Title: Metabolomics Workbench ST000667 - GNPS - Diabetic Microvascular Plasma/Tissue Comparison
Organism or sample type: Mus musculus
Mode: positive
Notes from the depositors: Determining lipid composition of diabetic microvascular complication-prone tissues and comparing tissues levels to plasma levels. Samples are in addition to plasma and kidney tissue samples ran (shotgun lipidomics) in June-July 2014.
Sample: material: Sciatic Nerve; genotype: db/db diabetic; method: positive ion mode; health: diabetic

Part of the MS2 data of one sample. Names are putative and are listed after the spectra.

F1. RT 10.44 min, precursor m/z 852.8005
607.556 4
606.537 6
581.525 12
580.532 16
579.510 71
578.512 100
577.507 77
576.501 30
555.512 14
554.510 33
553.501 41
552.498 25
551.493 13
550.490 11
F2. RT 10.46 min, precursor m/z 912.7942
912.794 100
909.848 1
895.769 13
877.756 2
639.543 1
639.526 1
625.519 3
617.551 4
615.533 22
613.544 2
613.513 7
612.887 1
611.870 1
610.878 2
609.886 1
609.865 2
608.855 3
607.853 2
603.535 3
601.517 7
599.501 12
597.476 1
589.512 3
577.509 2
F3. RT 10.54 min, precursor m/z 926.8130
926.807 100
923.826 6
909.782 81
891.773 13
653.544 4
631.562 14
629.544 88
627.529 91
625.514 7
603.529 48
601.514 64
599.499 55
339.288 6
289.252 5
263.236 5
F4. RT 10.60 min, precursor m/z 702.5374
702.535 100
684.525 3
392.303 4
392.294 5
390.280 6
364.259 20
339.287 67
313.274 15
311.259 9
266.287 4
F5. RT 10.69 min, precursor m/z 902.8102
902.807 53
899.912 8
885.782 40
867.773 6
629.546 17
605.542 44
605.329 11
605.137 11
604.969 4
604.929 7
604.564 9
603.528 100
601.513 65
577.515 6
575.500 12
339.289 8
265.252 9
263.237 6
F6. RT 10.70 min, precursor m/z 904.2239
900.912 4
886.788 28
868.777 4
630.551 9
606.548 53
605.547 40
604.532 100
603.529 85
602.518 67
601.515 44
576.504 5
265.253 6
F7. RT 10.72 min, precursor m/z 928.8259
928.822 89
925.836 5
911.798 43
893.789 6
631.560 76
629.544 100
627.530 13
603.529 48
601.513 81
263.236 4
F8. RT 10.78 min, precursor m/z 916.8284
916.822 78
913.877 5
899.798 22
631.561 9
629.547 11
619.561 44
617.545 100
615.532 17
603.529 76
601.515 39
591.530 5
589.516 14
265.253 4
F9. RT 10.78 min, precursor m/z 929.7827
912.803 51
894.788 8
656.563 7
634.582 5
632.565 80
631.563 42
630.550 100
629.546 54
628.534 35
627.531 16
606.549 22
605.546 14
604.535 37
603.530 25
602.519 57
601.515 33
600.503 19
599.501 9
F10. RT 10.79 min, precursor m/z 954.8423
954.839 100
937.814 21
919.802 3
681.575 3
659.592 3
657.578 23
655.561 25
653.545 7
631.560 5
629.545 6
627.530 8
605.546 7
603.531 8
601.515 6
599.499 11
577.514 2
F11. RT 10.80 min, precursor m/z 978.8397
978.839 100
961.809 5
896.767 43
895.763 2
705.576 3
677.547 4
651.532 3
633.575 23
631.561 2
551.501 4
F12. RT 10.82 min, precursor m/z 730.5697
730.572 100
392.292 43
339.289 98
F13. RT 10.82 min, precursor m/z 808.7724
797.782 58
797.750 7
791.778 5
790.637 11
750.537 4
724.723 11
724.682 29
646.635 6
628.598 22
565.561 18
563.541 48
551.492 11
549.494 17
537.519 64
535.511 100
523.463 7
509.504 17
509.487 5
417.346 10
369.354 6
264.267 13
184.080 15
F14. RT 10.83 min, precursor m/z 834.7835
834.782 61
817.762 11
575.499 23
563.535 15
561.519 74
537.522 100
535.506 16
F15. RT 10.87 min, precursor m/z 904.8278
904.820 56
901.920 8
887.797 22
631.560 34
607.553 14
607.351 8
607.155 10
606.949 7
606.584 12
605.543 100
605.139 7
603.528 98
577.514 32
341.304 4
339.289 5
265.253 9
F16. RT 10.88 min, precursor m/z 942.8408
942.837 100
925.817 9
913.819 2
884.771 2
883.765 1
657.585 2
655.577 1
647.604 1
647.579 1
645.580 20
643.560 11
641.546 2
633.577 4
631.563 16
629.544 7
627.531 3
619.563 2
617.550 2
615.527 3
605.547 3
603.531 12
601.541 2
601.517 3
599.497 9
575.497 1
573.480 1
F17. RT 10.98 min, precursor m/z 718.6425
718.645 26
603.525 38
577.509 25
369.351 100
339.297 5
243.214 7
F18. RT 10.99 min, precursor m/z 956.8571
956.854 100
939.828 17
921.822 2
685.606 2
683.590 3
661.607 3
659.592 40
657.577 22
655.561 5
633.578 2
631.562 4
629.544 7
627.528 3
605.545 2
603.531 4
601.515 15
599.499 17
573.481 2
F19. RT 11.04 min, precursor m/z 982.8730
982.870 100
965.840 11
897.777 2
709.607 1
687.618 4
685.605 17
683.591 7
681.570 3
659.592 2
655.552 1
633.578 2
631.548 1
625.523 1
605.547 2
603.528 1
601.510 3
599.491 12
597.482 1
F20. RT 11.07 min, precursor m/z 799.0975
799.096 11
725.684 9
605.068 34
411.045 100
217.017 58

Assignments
F1 (852.8005): Not annotated.
F2 (912.7942): Ion formula C58H106NO6+; adduct and structure open. Likely class: Glycerolipids.
Peaks: 599.501 C39H67O4+; 601.517 C39H69O4+; 603.535 C39H71O4+; 615.533 C40H71O4+; 617.551 C40H73O4+; 625.519 C41H69O4+; 895.769 C58H103O6+ loss of NH3; 912.794 C58H106NO6+ (precursor)
F3 (926.8130): Formula only (level 4): ion C59H108NO6+; adduct uncertain.
Peaks: 263.236 C18H31O+; 289.252 C20H33O+; 339.288 C21H39O3+; 631.562 C41H75O4+
F4 (702.5374): [M+H]+ of PE O-34:2, C39H76NO7P; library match, given at the level the spectrum supports.
Peaks: 266.287 C18H36N+; 311.259 C19H35O3+; 313.274 C19H37O3+; 339.287 C21H39O3+; 364.259 C18H39NO4P+; 390.280 C20H41NO4P+; 392.294 C20H43NO4P+
F5 (902.8102): Level 4: C57H108NO6+.
Peaks: 263.237 C18H31O+; 265.252 C18H33O+; 339.289 C21H39O3+; 575.500 C37H67O4+; 577.515 C37H69O4+; 604.564 C39H74NO3+; 629.546 C41H73O4+
F6 (904.2239): Unknown.
F7 (928.8259): The ion is best explained as C59H110NO6+.
Peaks: 263.236 C18H31O+
F8 (916.8284): Formula only (level 4): ion C58H110NO6+; adduct uncertain.
Peaks: 265.253 C18H33O+; 589.516 C38H69O4+; 601.515 C39H69O4+; 615.532 C40H71O4+; 629.547 C41H73O4+; 631.561 C41H75O4+
F9 (929.7827): Not annotated.
F10 (954.8423): Formula only (level 4): ion C61H112NO6+; adduct uncertain.
Peaks: 601.515 C39H69O4+; 603.531 C39H71O4+; 655.561 C43H75O4+; 657.578 C43H77O4+; 954.839 C61H112NO6+ (precursor)
F11 (978.8397): Precursor ion composition C63H112NO6+; no structure assigned.
Peaks: 551.501 C35H67O4+; 651.532 C43H71O4+; 677.547 C45H73O4+; 896.767 C57H102NO6+ loss of C6H10; 978.839 C63H112NO6+ (precursor)
F12 (730.5697): Ion formula C41H81NO7P+; adduct and structure open. Likely class: Glycerophospholipids.
Peaks: 339.289 C21H39O3+; 392.292 C20H43NO4P+; 730.572 C41H81NO7P+ (precursor)
F13 (808.7724): Ion formula C51H102NO5+; adduct and structure open.
Peaks: 264.267 C18H34N+; 369.354 C27H45+; 535.511 C35H67O3+; 563.541 C37H71O3+; 565.561 C37H73O3+; 724.682 C45H90NO5+ loss of C6H12; 724.723 C46H94NO4+ loss of C5H8O
F14 (834.7835): C53H100O5, seen as [M+NH4]+: TG O-50:2. Class: ether triacylglycerol.
Peaks: 535.506 C35H67O3+; 537.522 C35H69O3+; 834.782 C53H104NO5+ (precursor)
F15 (904.8278): The ion is best explained as C57H110NO6+.
Peaks: 265.253 C18H33O+; 339.289 C21H39O3+; 341.304 C21H41O3+; 606.584 C39H76NO3+
F16 (942.8408): Formula only (level 4): ion C60H112NO6+; adduct uncertain.
Peaks: 601.517 C39H69O4+; 601.541 C36H73O6+; 603.531 C39H71O4+; 605.547 C39H73O4+; 617.550 C40H73O4+; 619.563 C40H75O4+; 627.531 C41H71O4+; 631.563 C41H75O4+; 641.546 C42H73O4+; 645.580 C42H77O4+; 657.585 C43H77O4+; 884.771 C56H102NO6+ loss of C4H10; 913.819 C59H109O6+ loss of CH3N; 925.817 C60H109O6+ loss of NH3
F17 (718.6425): CE 22:4, C49H80O2, [M+NH4]+; cholesteryl ester by its class-specific fragments.
Peaks: 369.351 C27H45+; 718.645 C49H84NO2+ (precursor)
F18 (956.8571): Precursor ion composition C61H114NO6+; no structure assigned.
Peaks: 599.499 C39H67O4+; 601.515 C39H69O4+; 603.531 C39H71O4+; 631.562 C41H75O4+; 633.578 C41H77O4+; 657.577 C43H77O4+; 921.822 C61H109O5+ loss of H2O + NH3; 956.854 C61H114NO6+ (precursor)
F19 (982.8730): Precursor ion composition C63H116NO6+; no structure assigned.
Peaks: 605.547 C39H73O4+; 625.523 C41H69O4+; 633.578 C41H77O4+; 982.870 C63H116NO6+ (precursor)
F20 (799.0975): Not annotated.
